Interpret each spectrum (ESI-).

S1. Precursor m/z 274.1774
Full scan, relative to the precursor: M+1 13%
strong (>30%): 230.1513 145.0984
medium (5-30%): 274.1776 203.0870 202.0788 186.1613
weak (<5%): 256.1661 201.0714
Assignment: Likely formula C12H25N3O4 ([M-H]-, ion C12H24N3O4-). Likely class: Carboxylic acids and derivatives. (p = 0.94). Retention 4.5 min. Collision energy 40.
Fragment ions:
  145.0984: C6H13N2O2- (C6H11NO2 lost)
  186.1613: C9H20N3O- (C3H4O3 lost)
  230.1513: C10H20N3O3- (C2H4O lost)
  274.1776: precursor

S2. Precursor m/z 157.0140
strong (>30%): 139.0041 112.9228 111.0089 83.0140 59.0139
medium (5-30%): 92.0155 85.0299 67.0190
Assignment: The ion is C6H5O5-. (p = 0.99). Retention 4.3 min. Collision energy 40.
Fragment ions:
  59.0139: C2H3O2- (C4H2O3 lost)
  67.0190: C4H3O- (C2H2O4 lost)
  83.0140: C4H3O2- (C2H2O3 lost)
  85.0299: C4H5O2- (C2O3 lost)
  111.0089: C5H3O3- (CH2O2 lost)

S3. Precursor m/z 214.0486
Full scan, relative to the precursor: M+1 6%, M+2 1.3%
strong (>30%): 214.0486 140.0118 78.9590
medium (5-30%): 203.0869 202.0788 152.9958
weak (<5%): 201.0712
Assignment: The ion is C5H13NO6P-. Likely class: Glycerophospholipids. (p = 1.00). Retention 4.9 min. Collision energy 40.
Fragment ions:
  78.9590: O3P- (C5H13NO3 lost)
  140.0118: C2H7NO4P- (C3H6O2 lost)
  152.9958: C3H6O5P- (C2H7NO lost)
  214.0486: precursor

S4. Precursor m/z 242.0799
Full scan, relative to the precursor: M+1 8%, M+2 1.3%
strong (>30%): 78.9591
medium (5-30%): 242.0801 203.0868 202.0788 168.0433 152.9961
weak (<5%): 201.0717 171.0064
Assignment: The ion is C7H17NO6P-. (p = 1.00). Retention 4.5 min. Collision energy 50.
Fragment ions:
  78.9591: O3P- (C7H17NO3 lost)
  152.9961: C3H6O5P- (C4H11NO lost)
  168.0433: C4H11NO4P- (C3H6O2 lost)
  242.0801: precursor

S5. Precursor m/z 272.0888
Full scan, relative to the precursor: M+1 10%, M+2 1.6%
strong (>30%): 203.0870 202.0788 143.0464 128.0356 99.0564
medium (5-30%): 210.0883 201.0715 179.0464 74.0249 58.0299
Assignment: The ion is C10H14N3O6-. Likely class: Carboxylic acids and derivatives. (p = 1.00). Retention 5.0 min. Collision energy 40.
Fragment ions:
  58.0299: C2H4NO-
  74.0249: C2H4NO2- (C8H10N2O4 lost)
  99.0564: C4H7N2O- (C6H7NO5 lost)
  128.0356: C5H6NO3- (C5H8N2O3 lost)
  143.0464: C5H7N2O3- (C5H7NO3 lost)
  179.0464: C8H7N2O3- (C2H7NO3 lost)
  210.0883: C9H12N3O3- (CH2O3 lost)

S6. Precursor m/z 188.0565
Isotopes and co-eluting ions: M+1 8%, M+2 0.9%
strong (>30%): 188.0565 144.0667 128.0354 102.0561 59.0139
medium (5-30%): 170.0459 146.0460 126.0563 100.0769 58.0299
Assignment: Level 2: N-acetyl-dl-glutamic acid | C7H11NO5 | [M-H]- | C(CC(=O)O)C(NC(C)=O)C(=O)O. (Organic acids and derivatives / Carboxylic acids and derivatives). Retention 5.3 min. Collision energy 40.
Fragment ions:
  58.0299: C2H4NO- (C5H6O4 lost)
  59.0139: C2H3O2- acetate or sugar cross-ring ion
  100.0769: C5H10NO- (C2O4 lost)
  102.0561: C4H8NO2- (C3H2O3 lost)
  126.0563: C6H8NO2- (CH2O3 lost)
  128.0354: C5H6NO3- (piece *CC(NC(C)=O)C(=O)O)
  144.0667: C6H10NO3- (CO2 lost)
  146.0460: C5H8NO4- (C2H2O lost)
  170.0459: C7H8NO4- (H2O lost)
  188.0565: precursor

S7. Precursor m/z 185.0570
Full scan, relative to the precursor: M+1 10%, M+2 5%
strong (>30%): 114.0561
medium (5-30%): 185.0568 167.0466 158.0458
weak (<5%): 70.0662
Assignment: Likely formula C7H10N2O4 ([M-H]-, ion C7H9N2O4-). Likely class: Carboxylic acids and derivatives. (p = 0.87). Retention 4.8 min. Collision energy 40.
Fragment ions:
  114.0561: C5H8NO2- (C2HNO2 lost)
  158.0458: C6H8NO4- (HCN lost)
  167.0466: C7H7N2O3- (H2O lost)
  185.0568: precursor

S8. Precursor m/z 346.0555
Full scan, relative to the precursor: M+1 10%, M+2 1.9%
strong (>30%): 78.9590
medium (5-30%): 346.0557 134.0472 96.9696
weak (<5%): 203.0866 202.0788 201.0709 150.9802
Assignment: [M-H]-, C10H14N5O7P, Nc1ncnc2c1ncn2C1OC(COP(=O)(O)O)C(O)C1O, adenosine 5'-monophosphate [level 2] The isomer 3'-AMP (Nc1ncnc2c1ncn2C1OC(CO)C(OP(=O)(O)O)C1O) fits about as well. Compound class: Purine nucleotides. Retention 5.1 min. Collision energy 50.
Fragment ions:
  78.9590: O3P-
  96.9696: H2O4P-
  134.0472: C5H4N5-
  150.9802: C3H4O5P- (C7H9N5O2 lost)
  346.0557: precursor

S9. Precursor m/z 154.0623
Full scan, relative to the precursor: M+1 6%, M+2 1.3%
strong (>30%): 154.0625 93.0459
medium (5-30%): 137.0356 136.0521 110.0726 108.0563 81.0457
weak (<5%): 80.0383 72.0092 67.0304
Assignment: [M-H]- of histidine (C6H9N3O2); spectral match. NC(Cc1cnc[nH]1)C(=O)O. Class: Organic acids and derivatives > Carboxylic acids and derivatives. Retention 5.0 min. Collision energy 30.
Fragment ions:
  72.0092: C2H2NO2- (C4H6N2 lost)
  80.0383: C4H4N2-•
  81.0457: C4H5N2- (piece *Cc1cnc[nH]1)
  93.0459: C5H5N2- (CH3NO2 lost)
  108.0563: C5H6N3- (CH2O2 lost)
  110.0726: C5H8N3- (CO2 lost)
  136.0521: C6H6N3O- (H2O lost)
  137.0356: C6H5N2O2- (NH3 lost)
  154.0625: precursor

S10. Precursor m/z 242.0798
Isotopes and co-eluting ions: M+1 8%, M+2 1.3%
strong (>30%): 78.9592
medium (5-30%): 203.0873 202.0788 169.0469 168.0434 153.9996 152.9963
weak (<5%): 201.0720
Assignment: The ion is C7H17NO6P-. (p = 0.98). Retention 4.4 min. Collision energy 40.
Fragment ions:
  78.9592: O3P- (C7H17NO3 lost)
  152.9963: C3H6O5P- (C4H11NO lost)
  168.0434: C4H11NO4P- (C3H6O2 lost)

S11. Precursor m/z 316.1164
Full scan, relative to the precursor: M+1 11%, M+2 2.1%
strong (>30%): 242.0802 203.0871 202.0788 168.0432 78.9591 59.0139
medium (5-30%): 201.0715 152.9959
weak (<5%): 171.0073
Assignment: C8H20NO6P, seen as [M+CH3COO]-; assigned to Glycero-3-phosphocholine, C[N+](C)(C)CCOP(=O)([O-])OCC(O)CO. (p = 0.97). Retention 4.4 min. Collision energy 40.
Fragment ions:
  59.0139: C2H3O2-
  78.9591: O3P- metaphosphate
  152.9959: C3H6O5P- glycerophosphate minus water
  168.0432: C4H11NO4P- (C6H12O4 lost)
  242.0802: C7H17NO6P- (piece *[N+](C)(C)CCOP(=O)([O-])OCC(O)CO)
Chance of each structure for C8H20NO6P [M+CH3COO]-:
  Glycero-3-phosphocholine, C[N+](C)(C)CCOP(=O)([O-])OCC(O)CO, p=0.97
  something else, p=0.03

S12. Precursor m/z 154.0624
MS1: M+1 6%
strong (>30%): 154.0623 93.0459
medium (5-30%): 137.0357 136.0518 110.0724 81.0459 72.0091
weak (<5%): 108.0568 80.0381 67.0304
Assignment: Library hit: histidine; C6H9N3O2; [M-H]-; C(=O)(O)C(N)Cc1cnc[nH]1. Belongs to Organic acids and derivatives > Carboxylic acids and derivatives. Retention 4.5 min. Collision energy 30.
Fragment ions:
  67.0304: C3H3N2- (C3H5NO2 lost)
  72.0091: C2H2NO2- (C4H6N2 lost)
  80.0381: C4H4N2-•
  81.0459: C4H5N2- (piece *Cc1cnc[nH]1)
  93.0459: C5H5N2- (CH3NO2 lost)
  108.0568: C5H6N3- (CH2O2 lost)
  110.0724: C5H8N3- (CO2 lost)
  136.0518: C6H6N3O- (H2O lost)
  137.0357: C6H5N2O2- (NH3 lost)
  154.0623: precursor

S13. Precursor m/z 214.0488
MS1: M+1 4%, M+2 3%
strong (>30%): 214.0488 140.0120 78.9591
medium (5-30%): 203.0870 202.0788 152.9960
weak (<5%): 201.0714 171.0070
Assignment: The ion is C5H13NO6P-. Likely class: Glycerophospholipids. (p = 1.00). Retention 4.6 min. Collision energy 40.
Fragment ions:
  78.9591: O3P- (C5H13NO3 lost)
  140.0120: C2H7NO4P- (C3H6O2 lost)
  152.9960: C3H6O5P- (C2H7NO lost)
  214.0488: precursor

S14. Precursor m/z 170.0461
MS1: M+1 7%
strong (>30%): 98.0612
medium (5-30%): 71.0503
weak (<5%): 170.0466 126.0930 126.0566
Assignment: The ion is C7H8NO4-. Possibly formed in the source. (p = 0.96). Retention 4.5 min. Collision energy 40.
Fragment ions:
  71.0503: C4H7O- (C3HNO3 lost)
  98.0612: C5H8NO- (C2O3 lost)
  170.0466: precursor

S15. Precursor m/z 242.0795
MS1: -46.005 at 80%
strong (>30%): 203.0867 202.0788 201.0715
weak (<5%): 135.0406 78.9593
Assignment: Not annotated. Retention 5.3 min. Collision energy 50.

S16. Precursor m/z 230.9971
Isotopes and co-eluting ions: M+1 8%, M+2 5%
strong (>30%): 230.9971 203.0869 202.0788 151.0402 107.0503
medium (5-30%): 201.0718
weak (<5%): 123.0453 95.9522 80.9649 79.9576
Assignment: Likely formula C8H8O6S ([M-H]-, ion C8H7O6S-). (p = 0.93). Retention 4.9 min. Collision energy 40.
Fragment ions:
  107.0503: C7H7O- (CO5S lost)
  151.0402: C8H7O3- (SO3 lost)
  230.9971: precursor
Chance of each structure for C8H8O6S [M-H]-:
  2-[4-(sulfooxy)phenyl]acetic acid, O=C(O)Cc1ccc(OS(=O)(=O)O)cc1, p=0.35
  3-Hydroxyphenylaceitic acid sulfate, O=C(O)Cc1cccc(OS(=O)(=O)O)c1, p=0.04
  something else, p=0.61

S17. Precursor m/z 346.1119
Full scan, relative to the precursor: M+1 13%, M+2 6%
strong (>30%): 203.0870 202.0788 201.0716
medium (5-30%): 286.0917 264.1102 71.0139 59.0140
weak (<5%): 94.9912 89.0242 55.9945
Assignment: Level 4: C18H20NO4S-. Retention 4.7 min. Collision energy 40.
Fragment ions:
  59.0140: C2H3O2-
  71.0139: C3H3O2-
  89.0242: C3H5O3-
  286.0917: C16H16NO2S- (C2H4O2 lost)

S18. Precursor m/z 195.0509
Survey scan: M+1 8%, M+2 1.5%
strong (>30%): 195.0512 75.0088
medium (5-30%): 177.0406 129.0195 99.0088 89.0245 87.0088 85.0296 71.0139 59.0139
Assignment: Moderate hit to Gluconic acid, O=C(O)C(O)C(O)C(O)C(O)CO; C6H12O7 as [M-H]-. The formula is firmer than the structure. Belongs to Organic oxygen compounds > Organooxygen compounds. Retention 4.4 min. Collision energy 30.
Fragment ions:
  59.0139: C2H3O2- (C4H8O5 lost)
  71.0139: C3H3O2- (C3H8O5 lost)
  75.0088: C2H3O3- (C4H8O4 lost)
  85.0296: C4H5O2- (C2H6O5 lost)
  87.0088: C3H3O3- (C3H8O4 lost)
  89.0245: C3H5O3- (C3H6O4 lost)
  99.0088: C4H3O3- (C2H8O4 lost)
  129.0195: C5H5O4- (CH6O3 lost)
  177.0406: C6H9O6- (H2O lost)
  195.0512: precursor

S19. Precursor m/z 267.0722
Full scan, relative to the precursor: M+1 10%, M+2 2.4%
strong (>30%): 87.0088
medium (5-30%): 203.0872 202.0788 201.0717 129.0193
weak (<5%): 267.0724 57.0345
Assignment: Likely formula C9H16O9 ([M-H]-, ion C9H15O9-). (p = 0.99). Retention 5.0 min. Collision energy 40.
Fragment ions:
  57.0345: C3H5O-
  87.0088: C3H3O3- (C6H12O6 lost)
  129.0193: C5H5O4- (C4H10O5 lost)
  267.0724: precursor
Chance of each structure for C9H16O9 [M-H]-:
  deamino-beta-neuraminic acid, O=C(O)C1(O)CC(O)C(O)C(C(O)C(O)CO)O1, p=0.40
  siaX, O=C(O)C(=O)CC(O)C(O)C(O)C(O)C(O)CO, p=0.38
  something else, p=0.22

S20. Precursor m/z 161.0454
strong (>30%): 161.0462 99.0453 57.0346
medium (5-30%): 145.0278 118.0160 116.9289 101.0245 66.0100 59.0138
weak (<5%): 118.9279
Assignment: The ion is C6H9O5-. (p = 1.00). Retention 5.1 min. Collision energy 40.
Fragment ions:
  57.0346: C3H5O- (C3H4O4 lost)
  59.0138: C2H3O2- (C4H6O3 lost)
  99.0453: C5H7O2- (CH2O3 lost)
  101.0245: C4H5O3- (C2H4O2 lost)
  161.0462: precursor

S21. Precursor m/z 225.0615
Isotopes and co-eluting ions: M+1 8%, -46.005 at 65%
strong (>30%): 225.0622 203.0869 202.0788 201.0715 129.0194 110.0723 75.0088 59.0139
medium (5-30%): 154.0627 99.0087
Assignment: The ion is C7H13O8-. Likely class: Organooxygen compounds. (p = 1.00). Retention 5.2 min. Collision energy 40.
Fragment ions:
  59.0139: C2H3O2- (C5H10O6 lost)
  75.0088: C2H3O3- (C5H10O5 lost)
  99.0087: C4H3O3- (C3H10O5 lost)
  129.0194: C5H5O4- (C2H8O4 lost)
  225.0622: precursor

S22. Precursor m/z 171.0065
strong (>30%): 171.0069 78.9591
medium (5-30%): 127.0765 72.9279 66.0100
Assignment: The ion is C3H8O6P-. (p = 1.00). Retention 4.8 min. Collision energy 20.
Fragment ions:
  78.9591: O3P- (C3H8O3 lost)
  171.0069: precursor

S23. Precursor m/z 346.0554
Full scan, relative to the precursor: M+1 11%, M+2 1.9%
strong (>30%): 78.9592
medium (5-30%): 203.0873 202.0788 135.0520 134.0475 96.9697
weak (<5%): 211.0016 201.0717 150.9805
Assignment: Neutral formula C10H14N5O7P ([M-H]-); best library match adenosine 5'-monophosphate, SMILES Nc1ncnc2c1ncn2C1OC(COP(=O)(O)O)C(O)C1O. Ambiguous: 3'-AMP (Nc1ncnc2c1ncn2C1OC(CO)C(OP(=O)(O)O)C1O) fits too. Retention 5.1 min. Collision energy 40.
Fragment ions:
  78.9592: O3P-
  96.9697: H2O4P-
  134.0475: C5H4N5-
  150.9805: C3H4O5P- (C7H9N5O2 lost)
  211.0016: C5H8O7P- (C5H5N5 lost)

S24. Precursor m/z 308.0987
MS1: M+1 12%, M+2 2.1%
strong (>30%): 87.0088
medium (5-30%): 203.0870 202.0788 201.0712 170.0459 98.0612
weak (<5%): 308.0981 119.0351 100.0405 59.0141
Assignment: Tentative: N-acetylneuraminate (C11H19NO9, [M-H]-), CC(=O)NC1C(O)CC(O)(C(=O)O)OC1C(O)C(O)CO, or a close isomer. Ambiguous: Aceneuramic acid (CC(=O)NC(C(O)CC(=O)C(=O)O)C(O)C(O)C(O)CO) fits too. Retention 4.5 min. Collision energy 40.
Fragment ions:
  59.0141: C2H3O2-
  87.0088: C3H3O3-
  98.0612: C5H8NO-
  100.0405: C4H6NO2-
  119.0351: C4H7O4- (C7H11NO5 lost)
  170.0459: C7H8NO4- (C4H10O5 lost)
  308.0981: precursor

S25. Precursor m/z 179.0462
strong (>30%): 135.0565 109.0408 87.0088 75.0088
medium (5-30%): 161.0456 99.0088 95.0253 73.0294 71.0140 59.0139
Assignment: The ion is C8H7N2O3-. (p = 0.98). Retention 5.0 min. Collision energy 40.
Fragment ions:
  59.0139: C2H3O2- (C6H4N2O lost)
  71.0140: C3H3O2- (C5H4N2O lost)
  75.0088: C2H3O3- (C6H4N2 lost)
  87.0088: C3H3O3- (C5H4N2 lost)
  95.0253: C4H3N2O- (C4H4O2 lost)
  99.0088: C4H3O3- (C4H4N2 lost)
  109.0408: C5H5N2O- (C3H2O2 lost)
  135.0565: C7H7N2O- (CO2 lost)

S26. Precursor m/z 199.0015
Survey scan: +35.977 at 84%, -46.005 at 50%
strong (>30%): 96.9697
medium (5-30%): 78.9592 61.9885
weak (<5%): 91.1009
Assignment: The ion is C4H8O7P-. (p = 1.00). Retention 4.5 min. Collision energy 30.
Fragment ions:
  78.9592: O3P- (C4H8O4 lost)
  96.9697: H2O4P- (C4H6O3 lost)

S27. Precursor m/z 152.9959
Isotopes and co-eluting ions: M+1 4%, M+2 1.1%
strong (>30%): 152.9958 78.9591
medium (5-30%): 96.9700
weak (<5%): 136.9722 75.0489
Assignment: The ion is C3H6O5P-. (p = 0.99). Retention 4.8 min. Collision energy 40.
Fragment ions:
  78.9591: O3P- (C3H6O2 lost)
  96.9700: H2O4P- (C3H4O lost)
  152.9958: precursor

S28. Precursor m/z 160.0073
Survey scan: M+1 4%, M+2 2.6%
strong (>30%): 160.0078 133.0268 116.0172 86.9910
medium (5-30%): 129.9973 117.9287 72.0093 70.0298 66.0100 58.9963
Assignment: Likely formula C5H7NO3S ([M-H]-, ion C5H6NO3S-). (p = 0.98). Retention 5.0 min. Collision energy 40.
Fragment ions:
  58.9963: C2H3S- (C3H3NO3 lost)
  70.0298: C3H4NO- (C2H2O2S lost)
  72.0093: C2H2NO2- (C3H4OS lost)
  86.9910: C3H3OS- (C2H3NO2 lost)
  116.0172: C4H6NOS- (CO2 lost)
  129.9973: C4H4NO2S- (CH2O lost)
  160.0078: precursor

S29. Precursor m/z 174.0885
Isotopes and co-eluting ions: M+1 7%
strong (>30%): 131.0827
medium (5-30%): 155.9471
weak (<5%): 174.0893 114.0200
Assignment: Likely formula C6H13N3O3 ([M-H]-, ion C6H12N3O3-). (p = 0.97). Retention 4.7 min. Collision energy 28.
Fragment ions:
  131.0827: C5H11N2O2- (HNCO lost)
  174.0893: precursor
Chance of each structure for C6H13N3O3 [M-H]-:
  Citrulline, NC(=O)NCCCC(N)C(=O)O, p=0.16
  5-amino-2-(carbamoylamino)pentanoic acid, NCCCC(NC(N)=O)C(=O)O, p=0.04
  something else, p=0.80

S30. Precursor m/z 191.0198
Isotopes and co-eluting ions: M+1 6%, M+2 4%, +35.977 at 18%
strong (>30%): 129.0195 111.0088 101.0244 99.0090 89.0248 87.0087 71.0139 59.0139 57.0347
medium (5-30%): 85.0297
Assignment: Likely formula C6H8O7 ([M-H]-, ion C6H7O7-). (p = 0.94). Retention 4.6 min. Collision energy 30.
Fragment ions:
  57.0347: C3H5O- (C3H2O6 lost)
  59.0139: C2H3O2- (C4H4O5 lost)
  71.0139: C3H3O2- (C3H4O5 lost)
  85.0297: C4H5O2- (C2H2O5 lost)
  87.0087: C3H3O3- (C3H4O4 lost)
  89.0248: C3H5O3- (C3H2O4 lost)
  99.0090: C4H3O3- (C2H4O4 lost)
  101.0244: C4H5O3- (C2H2O4 lost)
  111.0088: C5H3O3- (CH4O4 lost)
  129.0195: C5H5O4- (CH2O3 lost)
Chance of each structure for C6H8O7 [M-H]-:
  O=C(O)C(=O)C(=O)C(O)C(O)CO, p=0.38
  something else, p=0.62

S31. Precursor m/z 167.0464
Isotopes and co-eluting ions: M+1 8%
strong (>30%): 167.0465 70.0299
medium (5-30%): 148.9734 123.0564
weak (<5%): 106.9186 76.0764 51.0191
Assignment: The ion is C7H7N2O3-. (p = 0.97). Retention 4.9 min. Collision energy 40.
Fragment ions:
  70.0299: C3H4NO- (C4H3NO2 lost)
  123.0564: C6H7N2O- (CO2 lost)
  167.0465: precursor
Chance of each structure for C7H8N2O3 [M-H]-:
  4-(2-cyanoethylamino)-4-oxobut-2-enoic acid, N#CCCNC(=O)C=CC(=O)O, p=0.11
  N-(prop-2-enoylcarbamoyl)prop-2-enamide, C=CC(=O)NC(=O)NC(=O)C=C, p=0.10
  something else, p=0.79

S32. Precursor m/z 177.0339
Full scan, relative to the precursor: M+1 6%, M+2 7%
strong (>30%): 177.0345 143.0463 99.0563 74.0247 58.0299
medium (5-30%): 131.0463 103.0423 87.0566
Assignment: C5H10N2O3S, seen as [M-H]-. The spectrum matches Cys-gly, NC(CS)C(=O)NCC(=O)O (MSI level 2). Compound class: Carboxylic acids and derivatives. Retention 5.0 min. Collision energy 40.
Fragment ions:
  58.0299: C2H4NO- (C3H5NO2S lost)
  74.0247: C2H4NO2- glycinate
  99.0563: C4H7N2O- (CH2O2S lost)
  131.0463: C4H7N2O3- (CH2S lost)
  143.0463: C5H7N2O3- (H2S lost)
  177.0345: precursor

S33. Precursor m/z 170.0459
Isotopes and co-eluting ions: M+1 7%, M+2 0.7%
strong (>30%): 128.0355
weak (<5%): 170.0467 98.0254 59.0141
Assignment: The ion is C7H8NO4-. (p = 1.00). Retention 5.3 min. Collision energy 40.
Fragment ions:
  59.0141: C2H3O2- (C5H5NO2 lost)
  128.0355: C5H6NO3- (C2H2O lost)
  170.0467: precursor

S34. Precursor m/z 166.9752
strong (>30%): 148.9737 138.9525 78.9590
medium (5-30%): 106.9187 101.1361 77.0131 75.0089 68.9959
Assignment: Likely formula C3H5O6P ([M-H]-, ion C3H4O6P-). (p = 0.93). Retention 4.5 min. Collision energy 50.
Fragment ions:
  75.0089: C2H3O3- (CHO3P lost)
  78.9590: O3P- (C3H4O3 lost)
Chance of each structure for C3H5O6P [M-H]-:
  Phosphoenolpyruvate, C=C(OP(=O)(O)O)C(=O)O, p=0.15
  phosphono 2-oxopropanoate, CC(=O)C(=O)OP(=O)(O)O, p=0.05
  phosphono prop-2-eneperoxoate, C=CC(=O)OOP(=O)(O)O, p=0.04
  something else, p=0.76

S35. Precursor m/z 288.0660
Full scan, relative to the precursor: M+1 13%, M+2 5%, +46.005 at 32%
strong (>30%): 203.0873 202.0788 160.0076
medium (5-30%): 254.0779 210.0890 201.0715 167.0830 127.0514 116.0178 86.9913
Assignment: Likely formula C10H15N3O5S ([M-H]-, ion C10H14N3O5S-). Likely class: Carboxylic acids and derivatives. (p = 0.96). Retention 5.0 min. Collision energy 40.
Fragment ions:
  86.9913: C3H3OS-
  116.0178: C4H6NOS- (C6H8N2O4 lost)
  127.0514: C5H7N2O2- (C5H7NO3S lost)
  160.0076: C5H6NO3S- (C5H8N2O2 lost)
  167.0830: C8H11N2O2- (C2H3NO3S lost)
  210.0890: C9H12N3O3- (CH2O2S lost)
  254.0779: C10H12N3O5- (H2S lost)
Chance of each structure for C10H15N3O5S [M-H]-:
  O=C(O)CNC(=O)C(CS)NC(=O)C1CCC(=O)N1 (in silico), p=0.08
  O=C(O)CNC(=O)C1CSC2(CCC(C(=O)O)N2)N1, p=0.04
  NC(CCC1=NC(C(=O)NCC(=O)O)CS1)C(=O)O, p=0.03
  something else, p=0.85

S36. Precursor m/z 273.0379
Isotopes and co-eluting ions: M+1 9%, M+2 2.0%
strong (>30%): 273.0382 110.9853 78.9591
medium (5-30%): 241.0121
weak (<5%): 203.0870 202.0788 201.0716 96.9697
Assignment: Likely formula C7H15O9P ([M-H]-, ion C7H14O9P-). (p = 1.00). Retention 5.1 min. Collision energy 40.
Fragment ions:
  78.9591: O3P- (C7H14O6 lost)
  96.9697: H2O4P- (C7H12O5 lost)
  110.9853: CH4O4P- (C6H10O5 lost)
  241.0121: C6H10O8P- (CH4O lost)
  273.0382: precursor
Chance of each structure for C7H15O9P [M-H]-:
  COP(=O)(O)OC1C(O)C(O)C(O)C(O)C1O, p=0.47
  COP(=O)(O)OC1OC(CO)C(O)C(O)C1O, p=0.13
  COP(=O)(O)OCC1OC(O)C(O)C(O)C1O, p=0.04
  something else, p=0.36

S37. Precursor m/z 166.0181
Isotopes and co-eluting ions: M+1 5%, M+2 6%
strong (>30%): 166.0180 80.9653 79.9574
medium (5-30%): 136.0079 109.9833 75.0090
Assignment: The ion is C4H8NO4S-. Likely class: Organic sulfonic acids and derivatives. (p = 1.00). Retention 4.8 min. Collision energy 40.
Fragment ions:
  75.0090: C2H3O3- (C2H5NOS lost)
  80.9653: HO3S- (C4H7NO lost)
  136.0079: C3H6NO3S- (CH2O lost)
  166.0180: precursor

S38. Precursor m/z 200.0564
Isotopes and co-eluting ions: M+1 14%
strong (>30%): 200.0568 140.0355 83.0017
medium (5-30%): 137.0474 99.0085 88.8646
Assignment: Ion formula probably C8H10NO5-. (p = 0.68). Retention 5.1 min. Collision energy 40.
Fragment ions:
  83.0017: C3HNO2-•
  99.0085: C4H3O3- (C4H7NO2 lost)
  137.0474: C7H7NO2-•
  140.0355: C6H6NO3- (C2H4O2 lost)
  200.0568: precursor

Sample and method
MS platform: Thermo Orbitrap Exploris 120
Run type: pooled QC
This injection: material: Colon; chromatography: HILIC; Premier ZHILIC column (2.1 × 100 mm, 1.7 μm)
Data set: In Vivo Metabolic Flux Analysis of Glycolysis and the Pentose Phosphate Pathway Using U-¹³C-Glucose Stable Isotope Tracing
